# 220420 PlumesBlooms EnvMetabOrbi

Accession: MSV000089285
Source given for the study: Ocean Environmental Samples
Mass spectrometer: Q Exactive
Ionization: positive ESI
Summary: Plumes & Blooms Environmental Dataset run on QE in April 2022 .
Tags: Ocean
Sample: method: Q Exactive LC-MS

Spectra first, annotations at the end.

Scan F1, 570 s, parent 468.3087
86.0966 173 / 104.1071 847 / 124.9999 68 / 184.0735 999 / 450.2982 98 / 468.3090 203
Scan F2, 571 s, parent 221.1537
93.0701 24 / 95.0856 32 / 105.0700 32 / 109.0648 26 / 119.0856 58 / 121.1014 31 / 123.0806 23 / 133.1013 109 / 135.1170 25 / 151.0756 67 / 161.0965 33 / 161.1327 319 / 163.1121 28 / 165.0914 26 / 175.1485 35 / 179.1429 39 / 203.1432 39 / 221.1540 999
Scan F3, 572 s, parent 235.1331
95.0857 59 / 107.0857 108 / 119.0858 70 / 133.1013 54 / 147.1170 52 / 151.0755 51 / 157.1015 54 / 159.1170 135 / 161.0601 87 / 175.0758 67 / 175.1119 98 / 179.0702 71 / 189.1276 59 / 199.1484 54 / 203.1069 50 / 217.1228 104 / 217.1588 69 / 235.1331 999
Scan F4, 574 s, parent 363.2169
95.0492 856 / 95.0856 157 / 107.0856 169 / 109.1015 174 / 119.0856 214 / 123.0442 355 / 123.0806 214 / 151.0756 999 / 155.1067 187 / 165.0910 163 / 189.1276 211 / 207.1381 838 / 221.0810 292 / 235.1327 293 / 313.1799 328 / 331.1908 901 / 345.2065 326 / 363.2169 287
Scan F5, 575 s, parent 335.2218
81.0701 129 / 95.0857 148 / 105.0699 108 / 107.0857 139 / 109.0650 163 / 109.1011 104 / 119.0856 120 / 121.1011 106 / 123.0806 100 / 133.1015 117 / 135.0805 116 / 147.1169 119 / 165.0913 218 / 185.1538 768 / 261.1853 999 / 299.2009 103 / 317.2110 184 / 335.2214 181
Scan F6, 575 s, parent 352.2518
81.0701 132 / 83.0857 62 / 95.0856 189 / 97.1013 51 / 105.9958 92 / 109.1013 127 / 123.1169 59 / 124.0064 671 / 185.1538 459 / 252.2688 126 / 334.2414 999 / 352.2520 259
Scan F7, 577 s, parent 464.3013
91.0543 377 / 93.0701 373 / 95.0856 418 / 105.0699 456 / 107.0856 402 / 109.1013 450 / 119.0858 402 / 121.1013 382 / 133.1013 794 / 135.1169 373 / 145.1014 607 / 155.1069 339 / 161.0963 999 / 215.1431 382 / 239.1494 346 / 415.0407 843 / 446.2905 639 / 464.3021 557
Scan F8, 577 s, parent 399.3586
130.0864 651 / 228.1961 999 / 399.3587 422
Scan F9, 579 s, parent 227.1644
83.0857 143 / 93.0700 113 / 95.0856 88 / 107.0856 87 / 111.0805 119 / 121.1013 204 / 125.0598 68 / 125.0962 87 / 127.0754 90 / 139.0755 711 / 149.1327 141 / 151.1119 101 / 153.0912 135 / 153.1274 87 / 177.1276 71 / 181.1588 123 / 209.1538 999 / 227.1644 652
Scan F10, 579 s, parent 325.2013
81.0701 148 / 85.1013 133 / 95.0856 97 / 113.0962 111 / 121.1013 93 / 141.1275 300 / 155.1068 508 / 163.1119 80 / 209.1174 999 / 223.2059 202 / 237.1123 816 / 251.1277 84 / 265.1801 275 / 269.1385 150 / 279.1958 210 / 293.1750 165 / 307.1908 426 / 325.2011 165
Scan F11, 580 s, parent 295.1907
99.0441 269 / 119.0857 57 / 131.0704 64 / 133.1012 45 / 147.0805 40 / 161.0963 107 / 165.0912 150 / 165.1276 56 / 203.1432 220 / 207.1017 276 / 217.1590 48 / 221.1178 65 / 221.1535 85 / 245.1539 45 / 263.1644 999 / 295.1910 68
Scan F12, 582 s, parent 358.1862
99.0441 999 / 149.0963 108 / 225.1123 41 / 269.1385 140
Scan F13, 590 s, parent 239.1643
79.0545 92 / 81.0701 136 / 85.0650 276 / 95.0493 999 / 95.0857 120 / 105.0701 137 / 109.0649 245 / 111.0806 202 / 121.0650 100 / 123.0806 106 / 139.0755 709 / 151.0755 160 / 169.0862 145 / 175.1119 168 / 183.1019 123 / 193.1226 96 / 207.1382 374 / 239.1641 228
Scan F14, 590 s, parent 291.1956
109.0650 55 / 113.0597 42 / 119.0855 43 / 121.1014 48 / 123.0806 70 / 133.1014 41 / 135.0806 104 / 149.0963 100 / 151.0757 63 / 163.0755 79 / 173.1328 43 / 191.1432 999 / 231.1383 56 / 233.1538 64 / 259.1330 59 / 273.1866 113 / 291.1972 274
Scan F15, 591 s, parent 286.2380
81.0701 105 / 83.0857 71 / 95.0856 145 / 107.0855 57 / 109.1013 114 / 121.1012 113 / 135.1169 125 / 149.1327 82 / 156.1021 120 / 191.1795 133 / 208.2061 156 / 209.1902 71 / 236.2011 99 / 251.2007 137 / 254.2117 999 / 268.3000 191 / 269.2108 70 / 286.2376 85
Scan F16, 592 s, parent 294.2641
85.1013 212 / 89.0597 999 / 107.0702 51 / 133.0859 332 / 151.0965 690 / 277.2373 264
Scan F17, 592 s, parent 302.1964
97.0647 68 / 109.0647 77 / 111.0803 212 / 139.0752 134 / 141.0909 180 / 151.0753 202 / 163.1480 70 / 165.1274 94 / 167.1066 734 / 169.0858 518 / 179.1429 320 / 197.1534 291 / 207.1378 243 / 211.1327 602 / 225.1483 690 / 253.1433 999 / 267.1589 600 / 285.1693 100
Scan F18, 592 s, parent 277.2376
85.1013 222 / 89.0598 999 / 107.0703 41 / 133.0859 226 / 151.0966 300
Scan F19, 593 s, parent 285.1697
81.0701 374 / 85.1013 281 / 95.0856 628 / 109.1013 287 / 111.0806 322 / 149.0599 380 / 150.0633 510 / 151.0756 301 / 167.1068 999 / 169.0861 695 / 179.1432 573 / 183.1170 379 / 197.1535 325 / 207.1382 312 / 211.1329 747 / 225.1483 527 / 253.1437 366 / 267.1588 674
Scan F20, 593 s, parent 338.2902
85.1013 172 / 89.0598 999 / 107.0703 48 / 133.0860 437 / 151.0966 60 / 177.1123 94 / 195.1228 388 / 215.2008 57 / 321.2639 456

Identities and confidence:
F1 (468.3087): Lipid: LPC 14:0 (C22H46NO7P, [M+H]+).
Peaks: m/z 86.0966 C5H12N+; m/z 104.1071 C5H14NO+; m/z 124.9999 C2H6O4P+; m/z 184.0735 C5H15NO4P+; m/z 450.2982 C22H45NO6P+ (loss of H2O); m/z 468.3090 precursor
F2 (221.1537): Ion formula C14H21O2+; adduct and structure open.
Peaks: m/z 93.0701 C7H9+ (loss of C7H12O2); m/z 95.0856 C7H11+ (loss of C7H10O2); m/z 105.0700 C8H9+ (loss of C6H12O2); m/z 109.0648 C7H9O+ (loss of C7H12O); m/z 119.0856 C9H11+ (loss of C5H10O2); m/z 121.1014 C9H13+ (loss of C5H8O2); m/z 123.0806 C8H11O+ (loss of C6H10O); m/z 133.1013 C10H13+ (loss of C4H8O2); m/z 135.1170 C10H15+ (loss of C4H6O2); m/z 151.0756 C9H11O2+ (loss of C5H10); m/z 161.0965 C11H13O+ (loss of C3H8O); m/z 161.1327 C12H17+ (loss of C2H4O2); m/z 163.1121 C11H15O+ (loss of C3H6O); m/z 165.0914 C10H13O2+ (loss of C4H8); m/z 175.1485 C13H19+ (loss of CH2O2); m/z 179.1429 C12H19O+ (loss of C2H2O); m/z 203.1432 C14H19O+ (loss of H2O); m/z 221.1540 precursor
F3 (235.1331): Ion formula C14H19O3+; adduct and structure open. Possibly an in-source product of F4.
Peaks: m/z 95.0857 C7H11+ (loss of C7H8O3); m/z 107.0857 C8H11+ (loss of C6H8O3); m/z 119.0858 C9H11+ (loss of C5H8O3); m/z 133.1013 C10H13+ (loss of C4H6O3); m/z 147.1170 C11H15+ (loss of C3H4O3); m/z 151.0755 C9H11O2+ (loss of C5H8O); m/z 157.1015 C12H13+ (loss of C2H6O3); m/z 159.1170 C12H15+ (loss of C2H4O3); m/z 161.0601 C10H9O2+ (loss of C4H10O); m/z 175.0758 C11H11O2+ (loss of C3H8O); m/z 175.1119 C12H15O+ (loss of C2H4O2); m/z 179.0702 C10H11O3+ (loss of C4H8); m/z 189.1276 C13H17O+ (loss of CH2O2); m/z 203.1069 C13H15O2+ (loss of CH4O); m/z 217.1228 C14H17O2+ (loss of H2O); m/z 235.1331 precursor
F4 (363.2169): Ion formula C21H31O5+; adduct and structure open.
Peaks: m/z 95.0492 C6H7O+; m/z 95.0856 C7H11+; m/z 107.0856 C8H11+; m/z 109.1015 C8H13+; m/z 119.0856 C9H11+; m/z 123.0442 C7H7O2+; m/z 123.0806 C8H11O+; m/z 151.0756 C9H11O2+; m/z 155.1067 C9H15O2+; m/z 165.0910 C10H13O2+ (loss of C11H18O3); m/z 189.1276 C13H17O+ (loss of C8H14O4); m/z 207.1381 C13H19O2+ (loss of C8H12O3); m/z 221.0810 C12H13O4+ (loss of C9H18O); m/z 235.1327 C14H19O3+ (loss of C7H12O2); m/z 313.1799 C20H25O3+ (loss of CH6O2); m/z 331.1908 C20H27O4+ (loss of CH4O); m/z 345.2065 C21H29O4+ (loss of H2O); m/z 363.2169 precursor
F5 (335.2218): C20H31O4+; most likely C20H30O4 as [M+H]+. No structure assigned.
Peaks: m/z 81.0701 C6H9+; m/z 95.0857 C7H11+; m/z 105.0699 C8H9+; m/z 107.0857 C8H11+; m/z 109.0650 C7H9O+; m/z 109.1011 C8H13+; m/z 119.0856 C9H11+; m/z 121.1011 C9H13+; m/z 123.0806 C8H11O+; m/z 133.1015 C10H13+; m/z 135.0805 C9H11O+; m/z 147.1169 C11H15+ (loss of C9H16O4); m/z 165.0913 C10H13O2+ (loss of C10H18O2); m/z 185.1538 C11H21O2+ (loss of C9H10O2); m/z 261.1853 C17H25O2+ (loss of C3H6O2); m/z 299.2009 C20H27O2+ (loss of 2 H2O); m/z 317.2110 C20H29O3+ (loss of H2O); m/z 335.2214 precursor
F6 (352.2518): C17H38NO4S+; most likely C17H37NO4S as [M+H]+. No structure assigned. Likely class: Organic sulfonic acids and derivatives.
Peaks: m/z 81.0701 C6H9+; m/z 83.0857 C6H11+; m/z 95.0856 C7H11+; m/z 97.1013 C7H13+; m/z 105.9958 C2H4NO2S+; m/z 109.1013 C8H13+; m/z 123.1169 C9H15+; m/z 124.0064 C2H6NO3S+; m/z 185.1538 C11H21O2+ (loss of C6H17NO2S); m/z 252.2688 C17H34N+ (loss of H4O4S); m/z 334.2414 C17H36NO3S+ (loss of H2O); m/z 352.2520 precursor
Chance of each structure for C17H37NO4S [M+H]+: Capnine, CC(C)CCCCCCCCCCCC(O)C(N)CS(=O)(=O)O 30%; CCCCCCCCCCCCCCC(O)C(N)CS(=O)(=O)O (in silico) 8%; other 62%
F7 (464.3013): Ion formula C26H42NO6+; adduct and structure open.
Peaks: m/z 91.0543 C7H7+; m/z 93.0701 C7H9+; m/z 95.0856 C7H11+; m/z 105.0699 C8H9+; m/z 107.0856 C8H11+; m/z 109.1013 C8H13+; m/z 119.0858 C9H11+; m/z 121.1013 C9H13+; m/z 133.1013 C10H13+; m/z 135.1169 C10H15+; m/z 145.1014 C11H13+; m/z 155.1069 C9H15O2+; m/z 161.0963 C11H13O+; m/z 215.1431 C15H19O+; m/z 239.1494 C10H23O6+; m/z 446.2905 C26H40NO5+ (loss of H2O); m/z 464.3021 precursor
F8 (399.3586): C23H47N2O3+; most likely C23H46N2O3 as [M+H]+. No structure assigned. Likely class: Carboxylic acids and derivatives.
Peaks: m/z 130.0864 C6H12NO2+; m/z 228.1961 C13H26NO2+ (loss of C10H21NO); m/z 399.3587 precursor
F9 (227.1644): Ion formula C13H23O3+; adduct and structure open.
Peaks: m/z 83.0857 C6H11+ (loss of C7H12O3); m/z 93.0700 C7H9+ (loss of C6H14O3); m/z 95.0856 C7H11+ (loss of C6H12O3); m/z 107.0856 C8H11+ (loss of C5H12O3); m/z 111.0805 C7H11O+ (loss of C6H12O2); m/z 121.1013 C9H13+ (loss of C4H10O3); m/z 125.0598 C7H9O2+ (loss of C6H14O); m/z 125.0962 C8H13O+ (loss of C5H10O2); m/z 127.0754 C7H11O2+ (loss of C6H12O); m/z 139.0755 C8H11O2+ (loss of C5H12O); m/z 149.1327 C11H17+ (loss of C2H6O3); m/z 151.1119 C10H15O+ (loss of C3H8O2); m/z 153.0912 C9H13O2+ (loss of C4H10O); m/z 153.1274 C10H17O+ (loss of C3H6O2); m/z 177.1276 C12H17O+ (loss of CH6O2); m/z 181.1588 C12H21O+ (loss of CH2O2); m/z 209.1538 C13H21O2+ (loss of H2O); m/z 227.1644 precursor
F10 (325.2013): Ion formula C18H29O5+; adduct and structure open.
Peaks: m/z 81.0701 C6H9+; m/z 85.1013 C6H13+; m/z 95.0856 C7H11+; m/z 113.0962 C7H13O+; m/z 121.1013 C9H13+; m/z 141.1275 C9H17O+ (loss of C9H12O4); m/z 155.1068 C9H15O2+ (loss of C9H14O3); m/z 163.1119 C11H15O+ (loss of C7H14O4); m/z 209.1174 C12H17O3+ (loss of C6H12O2); m/z 223.2059 C15H27O+ (loss of C3H2O4); m/z 237.1123 C13H17O4+ (loss of C5H12O); m/z 251.1277 C14H19O4+ (loss of C4H10O); m/z 265.1801 C16H25O3+ (loss of C2H4O2); m/z 269.1385 C14H21O5+ (loss of C4H8); m/z 279.1958 C17H27O3+ (loss of CH2O2); m/z 293.1750 C17H25O4+ (loss of CH4O); m/z 307.1908 C18H27O4+ (loss of H2O); m/z 325.2011 precursor
F11 (295.1907): C17H27O4+; most likely C17H26O4 as [M+H]+. No structure assigned.
Peaks: m/z 99.0441 C5H7O2+ (loss of C12H20O2); m/z 119.0857 C9H11+ (loss of C8H16O4); m/z 131.0704 C6H11O3+ (loss of C11H16O); m/z 133.1012 C10H13+ (loss of C7H14O4); m/z 147.0805 C10H11O+ (loss of C7H16O3); m/z 161.0963 C11H13O+ (loss of C6H14O3); m/z 165.0912 C10H13O2+ (loss of C7H14O2); m/z 165.1276 C11H17O+ (loss of C6H10O3); m/z 203.1432 C14H19O+ (loss of C3H8O3); m/z 207.1017 C12H15O3+ (loss of C5H12O); m/z 217.1590 C15H21O+ (loss of C2H6O3); m/z 221.1178 C13H17O3+ (loss of C4H10O); m/z 221.1535 C14H21O2+ (loss of C3H6O2); m/z 245.1539 C16H21O2+ (loss of CH6O2); m/z 263.1644 C16H23O3+ (loss of CH4O); m/z 295.1910 precursor
F12 (358.1862): Ion formula C17H28NO7+; adduct and structure open.
Peaks: m/z 99.0441 C5H7O2+; m/z 149.0963 C10H13O+; m/z 225.1123 C12H17O4+ (loss of C5H11NO3); m/z 269.1385 C14H21O5+ (loss of C3H7NO2)
F13 (239.1643): Ion formula C14H23O3+; adduct and structure open.
Peaks: m/z 79.0545 C6H7+ (loss of C8H16O3); m/z 81.0701 C6H9+ (loss of C8H14O3); m/z 85.0650 C5H9O+ (loss of C9H14O2); m/z 95.0493 C6H7O+ (loss of C8H16O2); m/z 95.0857 C7H11+ (loss of C7H12O3); m/z 105.0701 C8H9+ (loss of C6H14O3); m/z 109.0649 C7H9O+ (loss of C7H14O2); m/z 111.0806 C7H11O+ (loss of C7H12O2); m/z 121.0650 C8H9O+ (loss of C6H14O2); m/z 123.0806 C8H11O+ (loss of C6H12O2); m/z 139.0755 C8H11O2+ (loss of C6H12O); m/z 151.0755 C9H11O2+ (loss of C5H12O); m/z 169.0862 C9H13O3+ (loss of C5H10); m/z 175.1119 C12H15O+ (loss of C2H8O2); m/z 183.1019 C10H15O3+ (loss of C4H8); m/z 193.1226 C12H17O2+ (loss of C2H6O); m/z 207.1382 C13H19O2+ (loss of CH4O); m/z 239.1641 precursor
F14 (291.1956): Ion formula C18H27O3+; adduct and structure open.
Peaks: m/z 109.0650 C7H9O+ (loss of C11H18O2); m/z 113.0597 C6H9O2+ (loss of C12H18O); m/z 119.0855 C9H11+ (loss of C9H16O3); m/z 121.1014 C9H13+ (loss of C9H14O3); m/z 123.0806 C8H11O+ (loss of C10H16O2); m/z 133.1014 C10H13+ (loss of C8H14O3); m/z 135.0806 C9H11O+ (loss of C9H16O2); m/z 149.0963 C10H13O+ (loss of C8H14O2); m/z 151.0757 C9H11O2+ (loss of C9H16O); m/z 163.0755 C10H11O2+ (loss of C8H16O); m/z 173.1328 C13H17+ (loss of C5H10O3); m/z 191.1432 C13H19O+ (loss of C5H8O2); m/z 231.1383 C15H19O2+ (loss of C3H8O); m/z 233.1538 C15H21O2+ (loss of C3H6O); m/z 291.1972 precursor
F15 (286.2380): Ion formula C16H32NO3+; adduct and structure open.
Peaks: m/z 81.0701 C6H9+; m/z 83.0857 C6H11+; m/z 95.0856 C7H11+ (loss of C9H21NO3); m/z 107.0855 C8H11+ (loss of C8H21NO3); m/z 109.1013 C8H13+ (loss of C8H19NO3); m/z 121.1012 C9H13+ (loss of C7H19NO3); m/z 135.1169 C10H15+ (loss of C6H17NO3); m/z 149.1327 C11H17+ (loss of C5H15NO3); m/z 156.1021 C8H14NO2+ (loss of C8H18O); m/z 191.1795 C14H23+ (loss of C2H9NO3); m/z 208.2061 C14H26N+ (loss of C2H6O3); m/z 209.1902 C14H25O+ (loss of C2H7NO2); m/z 236.2011 C15H26NO+ (loss of CH6O2); m/z 251.2007 C16H27O2+ (loss of H2O + NH3); m/z 254.2117 C15H28NO2+ (loss of CH4O); m/z 269.2108 C16H29O3+ (loss of NH3); m/z 286.2376 precursor
F16 (294.2641): C15H36NO4+; most likely C15H32O4 as [M+NH4]+. No structure assigned. Likely class: Organooxygen compounds.
Peaks: m/z 85.1013 C6H13+; m/z 107.0702 C4H11O3+ (loss of C11H25NO); m/z 151.0965 C6H15O4+ (loss of C9H21N); m/z 277.2373 C15H33O4+ (loss of NH3)
Chance of each structure for C15H32O4 [M+NH4]+: 2-[2-(2-nonoxyethoxy)ethoxy]ethanol, CCCCCCCCCOCCOCCOCCO 45%; 2-[2-[2-(7-methyloctoxy)ethoxy]ethoxy]ethanol, CC(C)CCCCCCOCCOCCOCCO 4%; other 51%
F17 (302.1964): Ion formula C15H28NO5+; adduct and structure open.
Peaks: m/z 97.0647 C6H9O+; m/z 109.0647 C7H9O+ (loss of C8H19NO4); m/z 111.0803 C7H11O+ (loss of C8H17NO4); m/z 139.0752 C8H11O2+ (loss of C7H17NO3); m/z 141.0909 C8H13O2+ (loss of C7H15NO3); m/z 151.0753 C9H11O2+ (loss of C6H17NO3); m/z 163.1480 C12H19+ (loss of C3H9NO5); m/z 165.1274 C11H17O+ (loss of C4H11NO4); m/z 167.1066 C10H15O2+ (loss of C5H13NO3); m/z 169.0858 C9H13O3+ (loss of C6H15NO2); m/z 179.1429 C12H19O+ (loss of C3H9NO4); m/z 197.1534 C12H21O2+ (loss of C3H7NO3); m/z 207.1378 C13H19O2+ (loss of C2H9NO3); m/z 211.1327 C12H19O3+ (loss of C3H9NO2); m/z 225.1483 C13H21O3+ (loss of C2H7NO2); m/z 253.1433 C14H21O4+ (loss of CH7NO); m/z 267.1589 C15H23O4+ (loss of H2O + NH3); m/z 285.1693 C15H25O5+ (loss of NH3)
F18 (277.2376): Ion formula C15H33O4+; adduct and structure open. Likely class: Organooxygen compounds.
Peaks: m/z 85.1013 C6H13+ (loss of C9H20O4); m/z 107.0703 C4H11O3+ (loss of C11H22O); m/z 151.0966 C6H15O4+ (loss of C9H18)
F19 (285.1697): C15H25O5+; most likely C15H24O5 as [M+H]+. No structure assigned.
Peaks: m/z 81.0701 C6H9+; m/z 85.1013 C6H13+; m/z 95.0856 C7H11+ (loss of C8H14O5); m/z 109.1013 C8H13+ (loss of C7H12O5); m/z 111.0806 C7H11O+ (loss of C8H14O4); m/z 149.0599 C9H9O2+ (loss of C6H16O3); m/z 151.0756 C9H11O2+ (loss of C6H14O3); m/z 167.1068 C10H15O2+ (loss of C5H10O3); m/z 169.0861 C9H13O3+ (loss of C6H12O2); m/z 179.1432 C12H19O+ (loss of C3H6O4); m/z 183.1170 C14H15+ (loss of CH10O5); m/z 197.1535 C12H21O2+ (loss of C3H4O3); m/z 207.1382 C13H19O2+ (loss of C2H6O3); m/z 211.1329 C12H19O3+ (loss of C3H6O2); m/z 225.1483 C13H21O3+ (loss of C2H4O2); m/z 253.1437 C14H21O4+ (loss of CH4O); m/z 267.1588 C15H23O4+ (loss of H2O)
F20 (338.2902): C17H40NO5+; most likely C17H36O5 as [M+NH4]+. No structure assigned. Likely class: Organooxygen compounds.
Peaks: m/z 85.1013 C6H13+; m/z 107.0703 C4H11O3+; m/z 151.0966 C6H15O4+ (loss of C11H25NO); m/z 195.1228 C8H19O5+ (loss of C9H21N); m/z 321.2639 C17H37O5+ (loss of NH3)
Chance of each structure for C17H36O5 [M+NH4]+: 2-[2-[2-(2-nonoxyethoxy)ethoxy]ethoxy]ethanol, CCCCCCCCCOCCOCCOCCOCCO 34%; 2-[2-[2-[2-(7-methyloctoxy)ethoxy]ethoxy]ethoxy]ethanol, CC(C)CCCCCCOCCOCCOCCOCCO 6%; other 60%
